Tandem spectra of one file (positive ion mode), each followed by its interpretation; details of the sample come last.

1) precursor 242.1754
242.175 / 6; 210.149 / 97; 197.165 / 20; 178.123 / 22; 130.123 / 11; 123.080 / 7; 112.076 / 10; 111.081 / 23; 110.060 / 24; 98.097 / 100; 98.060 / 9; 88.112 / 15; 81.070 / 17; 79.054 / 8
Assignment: The ion is C13H24NO3+. RT = 6.4 min.
Peaks:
- 242.175 C13H24NO3+ precursor
- 210.149 C12H20NO2+ loss of CH4O
- 178.123 C11H16NO+ loss of C2H8O2
- 130.123 C7H16NO+ loss of C6H8O2
- 112.076 C6H10NO+ loss of C7H14O2
- 111.081 C7H11O+ loss of C6H13NO2
- 110.060 C6H8NO+ loss of C7H16O2
- 98.097 C6H12N+ loss of C7H12O3
- 98.060 C5H8NO+ loss of C8H16O2
- 88.112 C5H14N+ loss of C8H10O3
- 81.070 C6H9+ loss of C7H15NO3
- 79.054 C6H7+ loss of C7H17NO3

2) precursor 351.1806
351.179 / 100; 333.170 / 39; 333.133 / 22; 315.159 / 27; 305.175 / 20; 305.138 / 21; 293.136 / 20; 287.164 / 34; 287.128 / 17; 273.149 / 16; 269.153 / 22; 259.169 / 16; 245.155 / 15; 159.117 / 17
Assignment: C19H27O6+; most likely C19H26O6 as [M+H]+. No structure assigned. RT = 6.4 min.
Peaks:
- 351.179 C19H27O6+ precursor
- 333.170 C19H25O5+ loss of H2O
- 315.159 C19H23O4+ loss of 2 H2O
- 305.175 C18H25O4+ loss of CH2O2
- 305.138 C17H21O5+ loss of C2H6O
- 287.164 C18H23O3+ loss of CH2O2 + H2O
- 287.128 C17H19O4+ loss of C2H8O2
- 273.149 C17H21O3+ loss of C2H6O3
- 269.153 C18H21O2+ loss of CH6O4
- 259.169 C17H23O2+ loss of C2H4O4
- 245.155 C16H21O2+ loss of C3H6O4
- 159.117 C12H15+ loss of C7H12O6

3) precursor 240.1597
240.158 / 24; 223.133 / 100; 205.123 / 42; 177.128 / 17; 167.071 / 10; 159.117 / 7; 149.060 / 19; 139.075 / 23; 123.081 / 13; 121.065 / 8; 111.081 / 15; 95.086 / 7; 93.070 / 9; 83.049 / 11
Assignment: The ion is C13H22NO3+. RT = 6.4 min.
Peaks:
- 240.158 C13H22NO3+ precursor
- 223.133 C13H19O3+ loss of NH3
- 205.123 C13H17O2+ loss of H2O + NH3
- 177.128 C12H17O+ loss of CH5NO2
- 167.071 C9H11O3+ loss of C4H11N
- 159.117 C12H15+ loss of CH7NO3
- 139.075 C8H11O2+ loss of C5H11NO
- 121.065 C8H9O+ loss of C5H13NO2
- 111.081 C7H11O+ loss of C6H11NO2
- 95.086 C7H11+ loss of C6H11NO3
- 93.070 C7H9+ loss of C6H13NO3
- 83.049 C5H7O+ loss of C8H15NO2

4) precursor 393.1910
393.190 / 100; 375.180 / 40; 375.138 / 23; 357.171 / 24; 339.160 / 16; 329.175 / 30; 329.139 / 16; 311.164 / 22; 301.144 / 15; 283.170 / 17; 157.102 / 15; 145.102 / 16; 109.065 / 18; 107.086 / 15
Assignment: C21H29O7+; most likely C21H28O7 as [M+H]+. No structure assigned. RT = 6.5 min.
Peaks:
- 393.190 C21H29O7+ precursor
- 375.180 C21H27O6+ loss of H2O
- 357.171 C21H25O5+ loss of 2 H2O
- 339.160 C21H23O4+ loss of 3 H2O
- 329.175 C20H25O4+ loss of CH2O2 + H2O
- 329.139 C19H21O5+ loss of C2H8O2
- 311.164 C20H23O3+ loss of CH6O4
- 301.144 C18H21O4+ loss of C3H8O3
- 283.170 C19H23O2+ loss of C2H6O5
- 157.102 C12H13+
- 145.102 C11H13+
- 109.065 C7H9O+
- 107.086 C8H11+

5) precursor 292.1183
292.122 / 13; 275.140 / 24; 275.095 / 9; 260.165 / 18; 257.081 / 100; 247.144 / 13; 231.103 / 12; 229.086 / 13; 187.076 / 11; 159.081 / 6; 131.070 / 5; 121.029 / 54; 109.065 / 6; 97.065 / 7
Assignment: C15H18NO5+; most likely C15H14O5 as [M+NH4]+. No structure assigned. RT = 6.5 min.
Peaks:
- 257.081 C15H13O4+ loss of H2O + NH3
- 231.103 C14H15O3+ loss of CH3NO2
- 229.086 C14H13O3+ loss of CH5NO2
- 187.076 C12H11O2+ loss of C3H7NO3
- 159.081 C11H11O+ loss of C4H7NO4
- 131.070 C6H11O3+ loss of C9H7NO2
- 121.029 C7H5O2+ loss of C8H13NO3
- 109.065 C7H9O+ loss of C8H9NO4
- 97.065 C6H9O+ loss of C9H9NO4

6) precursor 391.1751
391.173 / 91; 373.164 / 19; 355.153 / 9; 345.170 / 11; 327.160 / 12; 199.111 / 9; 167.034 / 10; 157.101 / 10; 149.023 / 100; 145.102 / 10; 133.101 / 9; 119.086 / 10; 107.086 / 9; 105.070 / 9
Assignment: C21H27O7+; most likely C21H26O7 as [M+H]+. No structure assigned. RT = 6.5 min.
Peaks:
- 391.173 C21H27O7+ precursor
- 373.164 C21H25O6+ loss of H2O
- 345.170 C20H25O5+ loss of CH2O2
- 327.160 C20H23O4+ loss of CH2O2 + H2O
- 199.111 C14H15O+ loss of C7H12O6
- 167.034 C8H7O4+
- 157.101 C12H13+
- 149.023 C8H5O3+
- 145.102 C11H13+
- 133.101 C10H13+
- 119.086 C9H11+
- 107.086 C8H11+
- 105.070 C8H9+

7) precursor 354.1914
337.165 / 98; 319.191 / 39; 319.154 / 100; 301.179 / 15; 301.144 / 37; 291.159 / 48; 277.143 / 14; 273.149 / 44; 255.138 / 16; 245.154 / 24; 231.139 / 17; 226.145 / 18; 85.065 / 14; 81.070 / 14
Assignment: C18H28NO6+; most likely C18H24O6 as [M+NH4]+. No structure assigned. RT = 6.5 min.
Peaks:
- 337.165 C18H25O6+ loss of NH3
- 319.154 C18H23O5+ loss of H2O + NH3
- 301.144 C18H21O4+ loss of 2 H2O + NH3
- 291.159 C17H23O4+ loss of CH5NO2
- 277.143 C16H21O4+ loss of C2H7NO2
- 273.149 C17H21O3+ loss of CH7NO3
- 255.138 C17H19O2+ loss of CH9NO4
- 245.154 C16H21O2+ loss of C2H7NO4
- 231.139 C15H19O2+ loss of C3H9NO4
- 226.145 C12H20NO3+ loss of C6H8O3
- 85.065 C5H9O+
- 81.070 C6H9+

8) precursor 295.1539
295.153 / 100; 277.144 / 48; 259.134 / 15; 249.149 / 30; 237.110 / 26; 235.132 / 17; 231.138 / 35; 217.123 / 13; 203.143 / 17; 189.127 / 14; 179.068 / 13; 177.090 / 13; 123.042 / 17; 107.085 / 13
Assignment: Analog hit: artemisinin | CC1CCC2C(C)C(=O)OC3OC4(C)CCC1C32OO4 | [M+H-H2O]+ | delta +30.0106 | +CH2O. (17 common, 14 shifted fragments) That gives C16H23O5+. The link is tentative. RT = 6.5 min.
Peaks:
- 295.153 C16H23O5+ precursor
- 277.144 C16H21O4+ loss of H2O
- 259.134 C16H19O3+ loss of 2 H2O
- 249.149 C15H21O3+ loss of CH2O2
- 235.132 C14H19O3+ loss of C2H4O2
- 231.138 C15H19O2+ loss of CH2O2 + H2O
- 217.123 C14H17O2+ loss of C2H6O3
- 203.143 C14H19O+ loss of C2H4O4
- 189.127 C13H17O+ loss of C3H6O4
- 107.085 C8H11+ loss of C8H12O5

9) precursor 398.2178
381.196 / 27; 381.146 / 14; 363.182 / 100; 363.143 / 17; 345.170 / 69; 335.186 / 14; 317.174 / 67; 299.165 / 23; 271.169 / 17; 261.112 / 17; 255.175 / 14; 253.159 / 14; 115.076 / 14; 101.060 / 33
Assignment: C20H32NO7+; most likely C20H28O7 as [M+NH4]+. No structure assigned. RT = 6.6 min.
Peaks:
- 363.182 C20H27O6+ loss of H2O + NH3
- 345.170 C20H25O5+ loss of 2 H2O + NH3
- 335.186 C19H27O5+ loss of CH5NO2
- 317.174 C19H25O4+ loss of CH7NO3
- 299.165 C19H23O3+ loss of CH9NO4
- 271.169 C18H23O2+ loss of C2H9NO5
- 255.175 C18H23O+ loss of C2H9NO6
- 253.159 C18H21O+ loss of C2H11NO6
- 115.076 C6H11O2+
- 101.060 C5H9O2+

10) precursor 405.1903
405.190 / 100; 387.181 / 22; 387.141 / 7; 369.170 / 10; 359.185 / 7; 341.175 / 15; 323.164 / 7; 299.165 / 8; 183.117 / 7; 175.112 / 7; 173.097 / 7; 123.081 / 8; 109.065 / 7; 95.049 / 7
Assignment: Ion formula probably C22H29O7+. RT = 6.6 min.
Peaks:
- 405.190 C22H29O7+ precursor
- 387.181 C22H27O6+ loss of H2O
- 369.170 C22H25O5+ loss of 2 H2O
- 359.185 C21H27O5+ loss of CH2O2
- 341.175 C21H25O4+ loss of CH2O2 + H2O
- 323.164 C21H23O3+ loss of CH6O4
- 299.165 C19H23O3+ loss of C3H6O4
- 183.117 C14H15+
- 175.112 C12H15O+
- 173.097 C12H13O+
- 109.065 C7H9O+
- 95.049 C6H7O+

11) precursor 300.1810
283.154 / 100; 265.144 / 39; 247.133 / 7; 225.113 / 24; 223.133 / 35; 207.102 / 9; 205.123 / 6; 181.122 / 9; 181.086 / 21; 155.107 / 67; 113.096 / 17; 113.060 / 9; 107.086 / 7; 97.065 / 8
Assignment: C15H26NO5+; most likely C15H22O5 as [M+NH4]+. No structure assigned. RT = 6.6 min.
Peaks:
- 283.154 C15H23O5+ loss of NH3
- 265.144 C15H21O4+ loss of H2O + NH3
- 247.133 C15H19O3+ loss of 2 H2O + NH3
- 225.113 C12H17O4+ loss of C3H9NO
- 223.133 C13H19O3+ loss of C2H7NO2
- 207.102 C12H15O3+ loss of C3H11NO2
- 205.123 C13H17O2+ loss of C2H9NO3
- 181.122 C11H17O2+ loss of C4H9NO3
- 181.086 C10H13O3+ loss of C5H13NO2
- 155.107 C9H15O2+ loss of C6H11NO3
- 113.096 C7H13O+ loss of C8H13NO4
- 113.060 C6H9O2+ loss of C9H17NO3
- 107.086 C8H11+ loss of C7H15NO5
- 97.065 C6H9O+

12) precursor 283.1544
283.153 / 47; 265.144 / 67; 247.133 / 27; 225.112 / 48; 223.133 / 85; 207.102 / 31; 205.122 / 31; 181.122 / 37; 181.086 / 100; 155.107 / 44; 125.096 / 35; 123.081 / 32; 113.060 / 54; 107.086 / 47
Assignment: The ion is C15H23O5+. RT = 6.6 min.
Peaks:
- 283.153 C15H23O5+ precursor
- 265.144 C15H21O4+ loss of H2O
- 247.133 C15H19O3+ loss of 2 H2O
- 225.112 C12H17O4+ loss of C3H6O
- 223.133 C13H19O3+ loss of C2H4O2
- 207.102 C12H15O3+ loss of C3H8O2
- 205.122 C13H17O2+ loss of C2H6O3
- 181.122 C11H17O2+ loss of C4H6O3
- 181.086 C10H13O3+ loss of C5H10O2
- 155.107 C9H15O2+ loss of C6H8O3
- 125.096 C8H13O+ loss of C7H10O4
- 113.060 C6H9O2+ loss of C9H14O3
- 107.086 C8H11+ loss of C7H12O5

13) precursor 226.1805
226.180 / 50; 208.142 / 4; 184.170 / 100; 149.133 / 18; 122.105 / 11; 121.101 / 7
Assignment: The ion is C13H24NO2+. RT = 6.6 min.
Peaks:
- 226.180 C13H24NO2+ precursor
- 184.170 C11H22NO+ loss of C2H2O
- 149.133 C11H17+ loss of C2H7NO2
- 121.101 C9H13+ loss of C4H11NO2
Ranked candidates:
- 11-acetamidoundecanoic acid, CC(=O)NCCCCCCCCCCC(=O)O as [M+H-H2O]+ 0.42
- 1-acetyl-azacyclododecan-2-one, CC(=O)N1CCCCCCCCCCC1=O as [M+H]+ 0.04
- something else 0.54

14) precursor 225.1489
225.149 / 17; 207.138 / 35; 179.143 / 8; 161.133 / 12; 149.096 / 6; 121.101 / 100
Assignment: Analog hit: 2-Methyl-3-methoxy-4-phenylbutyric acid | COC(Cc1ccccc1)C(C)C(=O)O | [M+H]+ | delta +16.0313 | +CH4. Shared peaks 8, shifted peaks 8. Formula C13H20O3, [M+H]+. The formula is firmer than the structure. RT = 6.6 min.
Peaks:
- 225.149 C13H21O3+ precursor
- 207.138 C13H19O2+ loss of H2O
- 179.143 C12H19O+ loss of CH2O2
- 161.133 C12H17+ loss of CH2O2 + H2O
- 149.096 C10H13O+ loss of C3H8O2
- 121.101 C9H13+ loss of C4H8O3

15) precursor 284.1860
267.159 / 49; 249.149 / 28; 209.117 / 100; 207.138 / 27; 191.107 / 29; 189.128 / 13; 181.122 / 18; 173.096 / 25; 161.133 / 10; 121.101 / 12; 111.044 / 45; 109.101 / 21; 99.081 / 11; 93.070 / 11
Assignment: C15H26NO4+; most likely C15H22O4 as [M+NH4]+. No structure assigned. RT = 6.7 min.
Peaks:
- 267.159 C15H23O4+ loss of NH3
- 249.149 C15H21O3+ loss of H2O + NH3
- 209.117 C12H17O3+ loss of C3H9NO
- 207.138 C13H19O2+ loss of C2H7NO2
- 191.107 C12H15O2+ loss of C3H11NO2
- 189.128 C13H17O+ loss of C2H9NO3
- 181.122 C11H17O2+ loss of C4H9NO2
- 173.096 C12H13O+ loss of C3H13NO3
- 161.133 C12H17+ loss of C3H9NO4
- 121.101 C9H13+ loss of C6H13NO4
- 111.044 C6H7O2+ loss of C9H19NO2
- 109.101 C8H13+ loss of C7H13NO4
- 99.081 C6H11O+ loss of C9H15NO3
- 93.070 C7H9+ loss of C8H17NO4

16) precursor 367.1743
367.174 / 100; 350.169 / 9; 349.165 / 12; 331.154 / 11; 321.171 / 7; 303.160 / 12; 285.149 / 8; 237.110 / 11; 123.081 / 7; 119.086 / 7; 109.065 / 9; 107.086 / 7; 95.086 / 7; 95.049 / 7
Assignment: C19H27O7+; most likely C19H26O7 as [M+H]+. No structure assigned. RT = 6.7 min.
Peaks:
- 367.174 C19H27O7+ precursor
- 349.165 C19H25O6+ loss of H2O
- 331.154 C19H23O5+ loss of 2 H2O
- 303.160 C18H23O4+ loss of CH2O2 + H2O
- 285.149 C18H21O3+ loss of CH6O4
- 119.086 C9H11+
- 109.065 C7H9O+
- 107.086 C8H11+
- 95.086 C7H11+
- 95.049 C6H7O+

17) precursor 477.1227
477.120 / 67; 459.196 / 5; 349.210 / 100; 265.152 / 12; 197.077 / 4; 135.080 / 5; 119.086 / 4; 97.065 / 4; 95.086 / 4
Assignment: Unassigned. RT = 6.7 min

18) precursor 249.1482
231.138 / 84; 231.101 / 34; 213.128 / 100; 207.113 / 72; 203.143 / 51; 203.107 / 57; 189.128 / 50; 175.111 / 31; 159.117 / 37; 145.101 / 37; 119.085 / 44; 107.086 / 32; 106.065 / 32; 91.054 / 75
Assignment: C15H21O3+; most likely C15H20O3 as [M+H]+. No structure assigned. RT = 6.7 min.
Peaks:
- 231.138 C15H19O2+ loss of H2O
- 213.128 C15H17O+ loss of 2 H2O
- 203.143 C14H19O+ loss of CH2O2
- 203.107 C13H15O2+ loss of C2H6O
- 189.128 C13H17O+ loss of C2H4O2
- 175.111 C12H15O+ loss of C3H6O2
- 159.117 C12H15+ loss of C3H6O3
- 145.101 C11H13+ loss of C4H8O3
- 119.085 C9H11+ loss of C6H10O3
- 107.086 C8H11+ loss of C7H10O3
- 91.054 C7H7+ loss of C8H14O3

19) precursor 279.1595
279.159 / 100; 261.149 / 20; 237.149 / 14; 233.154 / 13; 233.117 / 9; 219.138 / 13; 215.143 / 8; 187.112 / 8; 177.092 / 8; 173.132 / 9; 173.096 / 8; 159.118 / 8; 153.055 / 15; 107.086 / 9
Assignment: The ion is C16H23O4+. RT = 6.8 min.
Peaks:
- 279.159 C16H23O4+ precursor
- 261.149 C16H21O3+ loss of H2O
- 237.149 C14H21O3+ loss of C2H2O
- 233.154 C15H21O2+ loss of CH2O2
- 233.117 C14H17O3+ loss of C2H6O
- 219.138 C14H19O2+ loss of C2H4O2
- 215.143 C15H19O+ loss of CH2O2 + H2O
- 187.112 C13H15O+ loss of C3H8O3
- 177.092 C11H13O2+ loss of C5H10O2
- 173.132 C13H17+ loss of C3H6O4
- 173.096 C12H13O+ loss of C4H10O3
- 159.118 C12H15+ loss of C4H8O4
- 153.055 C8H9O3+ loss of C8H14O
- 107.086 C8H11+ loss of C8H12O4

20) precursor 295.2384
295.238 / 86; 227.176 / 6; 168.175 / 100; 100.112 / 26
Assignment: The ion is C17H31N2O2+. RT = 6.8 min.
Peaks:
- 295.238 C17H31N2O2+ precursor
- 227.176 C12H23N2O2+ loss of C5H8
- 168.175 C11H22N+ loss of C6H9NO2
- 100.112 C6H14N+ loss of C11H17NO2

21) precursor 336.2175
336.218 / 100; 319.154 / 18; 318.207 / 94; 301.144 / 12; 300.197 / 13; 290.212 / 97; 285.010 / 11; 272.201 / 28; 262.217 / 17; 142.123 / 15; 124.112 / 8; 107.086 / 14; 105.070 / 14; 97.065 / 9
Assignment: The ion is C19H30NO4+. RT = 6.8 min.
Peaks:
- 336.218 C19H30NO4+ precursor
- 318.207 C19H28NO3+ loss of H2O
- 300.197 C19H26NO2+ loss of 2 H2O
- 290.212 C18H28NO2+ loss of CH2O2
- 272.201 C18H26NO+ loss of CH2O2 + H2O
- 262.217 C17H28NO+ loss of C2H2O3
- 142.123 C8H16NO+ loss of C11H14O3
- 124.112 C8H14N+
- 107.086 C8H11+
- 105.070 C8H9+
- 97.065 C6H9O+

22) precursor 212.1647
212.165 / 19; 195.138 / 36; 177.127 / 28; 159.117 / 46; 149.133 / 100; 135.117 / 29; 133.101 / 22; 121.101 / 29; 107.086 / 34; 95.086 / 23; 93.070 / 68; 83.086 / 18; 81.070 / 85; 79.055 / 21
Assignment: The ion is C12H22NO2+. RT = 6.8 min.
Peaks:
- 212.165 C12H22NO2+ precursor
- 195.138 C12H19O2+ loss of NH3
- 177.127 C12H17O+ loss of H2O + NH3
- 159.117 C12H15+ loss of 2 H2O + NH3
- 149.133 C11H17+ loss of CH5NO2
- 135.117 C10H15+ loss of C2H7NO2
- 133.101 C10H13+ loss of C2H9NO2
- 121.101 C9H13+ loss of C3H9NO2
- 107.086 C8H11+ loss of C4H11NO2
- 95.086 C7H11+ loss of C5H11NO2
- 93.070 C7H9+ loss of C5H13NO2
- 83.086 C6H11+ loss of C6H11NO2
- 81.070 C6H9+ loss of C6H13NO2
- 79.055 C6H7+ loss of C6H15NO2

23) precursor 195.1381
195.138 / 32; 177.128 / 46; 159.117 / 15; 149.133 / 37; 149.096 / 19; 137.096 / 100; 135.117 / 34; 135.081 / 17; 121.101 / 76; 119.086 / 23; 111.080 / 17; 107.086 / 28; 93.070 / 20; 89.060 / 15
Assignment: The ion is C12H19O2+. RT = 6.9 min.
Peaks:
- 195.138 C12H19O2+ precursor
- 177.128 C12H17O+ loss of H2O
- 159.117 C12H15+ loss of 2 H2O
- 149.133 C11H17+ loss of CH2O2
- 149.096 C10H13O+ loss of C2H6O
- 137.096 C9H13O+ loss of C3H6O
- 135.117 C10H15+ loss of C2H4O2
- 135.081 C9H11O+ loss of C3H8O
- 121.101 C9H13+ loss of C3H6O2
- 119.086 C9H11+ loss of C3H8O2
- 111.080 C7H11O+ loss of C5H8O
- 107.086 C8H11+ loss of C4H8O2
- 93.070 C7H9+ loss of C5H10O2

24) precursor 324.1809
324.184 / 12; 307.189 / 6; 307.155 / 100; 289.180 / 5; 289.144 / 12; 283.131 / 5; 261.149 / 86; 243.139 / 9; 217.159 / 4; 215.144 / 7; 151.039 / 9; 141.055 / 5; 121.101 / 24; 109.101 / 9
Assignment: C17H26NO5+; most likely C17H22O5 as [M+NH4]+. No structure assigned. RT = 6.9 min.
Peaks:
- 324.184 C17H26NO5+ precursor
- 307.155 C17H23O5+ loss of NH3
- 289.144 C17H21O4+ loss of H2O + NH3
- 261.149 C16H21O3+ loss of CH5NO2
- 243.139 C16H19O2+ loss of CH7NO3
- 217.159 C15H21O+ loss of C2H5NO4
- 215.144 C15H19O+ loss of C2H7NO4
- 151.039 C8H7O3+ loss of C9H19NO2
- 141.055 C7H9O3+ loss of C10H17NO2
- 121.101 C9H13+
- 109.101 C8H13+

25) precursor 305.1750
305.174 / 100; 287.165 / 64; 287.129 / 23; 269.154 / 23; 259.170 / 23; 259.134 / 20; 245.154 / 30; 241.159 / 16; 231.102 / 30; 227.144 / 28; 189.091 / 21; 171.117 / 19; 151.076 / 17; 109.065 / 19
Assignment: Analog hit: parthenolide | C=C1C(=O)OC2C1CCC(C)=CCCC1(C)OC21 | [M+H]+ | delta +56.0262 | +C3H4O. 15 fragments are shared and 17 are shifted. Likely C18H24O4, observed as [M+H]+. The formula is firmer than the structure. RT = 6.9 min.
Peaks:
- 305.174 C18H25O4+ precursor
- 287.165 C18H23O3+ loss of H2O
- 269.154 C18H21O2+ loss of 2 H2O
- 259.170 C17H23O2+ loss of CH2O2
- 259.134 C16H19O3+ loss of C2H6O
- 245.154 C16H21O2+ loss of C2H4O2
- 241.159 C17H21O+ loss of CH2O2 + H2O
- 231.102 C14H15O3+ loss of C4H10O
- 227.144 C16H19O+ loss of C2H6O3
- 189.091 C12H13O2+ loss of C6H12O2
- 171.117 C13H15+ loss of C5H10O4
- 151.076 C9H11O2+ loss of C9H14O2
- 109.065 C7H9O+ loss of C11H16O3

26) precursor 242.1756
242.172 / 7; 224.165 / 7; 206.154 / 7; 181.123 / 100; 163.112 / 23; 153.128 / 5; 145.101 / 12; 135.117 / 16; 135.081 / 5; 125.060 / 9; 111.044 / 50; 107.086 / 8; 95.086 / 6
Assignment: The ion is C13H24NO3+. RT = 6.9 min.
Peaks:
- 224.165 C13H22NO2+ loss of H2O
- 206.154 C13H20NO+ loss of 2 H2O
- 181.123 C11H17O2+ loss of C2H7NO
- 163.112 C11H15O+ loss of C2H9NO2
- 153.128 C10H17O+ loss of C3H7NO2
- 145.101 C11H13+ loss of C2H11NO3
- 135.117 C10H15+ loss of C3H9NO3
- 125.060 C7H9O2+ loss of C6H15NO
- 111.044 C6H7O2+ loss of C7H17NO
- 107.086 C8H11+ loss of C5H13NO3
- 95.086 C7H11+ loss of C6H13NO3

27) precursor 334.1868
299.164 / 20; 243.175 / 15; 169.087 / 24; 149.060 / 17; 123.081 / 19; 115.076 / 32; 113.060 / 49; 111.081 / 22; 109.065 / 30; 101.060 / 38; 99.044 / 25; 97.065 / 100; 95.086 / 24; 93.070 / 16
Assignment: C15H28NO7+; most likely C15H24O7 as [M+NH4]+. No structure assigned. RT = 7.0 min.
Peaks:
- 169.087 C9H13O3+ loss of C6H15NO4
- 149.060 C9H9O2+ loss of C6H19NO5
- 115.076 C6H11O2+
- 113.060 C6H9O2+
- 111.081 C7H11O+
- 109.065 C7H9O+
- 101.060 C5H9O2+
- 99.044 C5H7O2+
- 97.065 C6H9O+
- 95.086 C7H11+
- 93.070 C7H9+

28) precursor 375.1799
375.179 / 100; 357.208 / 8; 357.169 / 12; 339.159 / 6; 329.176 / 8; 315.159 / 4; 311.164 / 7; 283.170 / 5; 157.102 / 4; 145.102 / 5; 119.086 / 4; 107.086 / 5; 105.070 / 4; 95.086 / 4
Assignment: The ion is C21H27O6+. RT = 7.0 min.
Peaks:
- 375.179 C21H27O6+ precursor
- 357.169 C21H25O5+ loss of H2O
- 339.159 C21H23O4+ loss of 2 H2O
- 329.176 C20H25O4+ loss of CH2O2
- 315.159 C19H23O4+ loss of C2H4O2
- 311.164 C20H23O3+ loss of CH2O2 + H2O
- 283.170 C19H23O2+ loss of C2H4O4
- 157.102 C12H13+
- 145.102 C11H13+
- 119.086 C9H11+
- 107.086 C8H11+
- 105.070 C8H9+
- 95.086 C7H11+

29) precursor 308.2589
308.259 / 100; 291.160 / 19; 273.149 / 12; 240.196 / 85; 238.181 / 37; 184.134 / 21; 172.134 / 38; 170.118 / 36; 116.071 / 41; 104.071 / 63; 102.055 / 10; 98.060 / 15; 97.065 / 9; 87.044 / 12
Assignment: The ion is C19H34NO2+. RT = 7.0 min.
Peaks:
- 308.259 C19H34NO2+ precursor
- 240.196 C14H26NO2+ loss of C5H8
- 238.181 C14H24NO2+ loss of C5H10
- 184.134 C10H18NO2+ loss of C9H16
- 172.134 C9H18NO2+ loss of C10H16
- 170.118 C9H16NO2+ loss of C10H18
- 116.071 C5H10NO2+ loss of C14H24
- 104.071 C4H10NO2+
- 102.055 C4H8NO2+
- 98.060 C5H8NO+
- 97.065 C6H9O+
- 87.044 C4H7O2+

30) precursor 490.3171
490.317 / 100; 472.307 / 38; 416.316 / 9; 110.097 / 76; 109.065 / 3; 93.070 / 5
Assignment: The ion is C28H44NO6+. RT = 7.1 min.
Peaks:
- 490.317 C28H44NO6+ precursor
- 472.307 C28H42NO5+ loss of H2O
- 416.316 C26H42NO3+ loss of C2H2O3
- 110.097 C7H12N+
- 109.065 C7H9O+
- 93.070 C7H9+

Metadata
Source given for the study: environmental samples
MS platform: Q Exactive
Extract: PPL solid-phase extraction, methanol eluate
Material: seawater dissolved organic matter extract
Setting: dark incubation experiment
Study: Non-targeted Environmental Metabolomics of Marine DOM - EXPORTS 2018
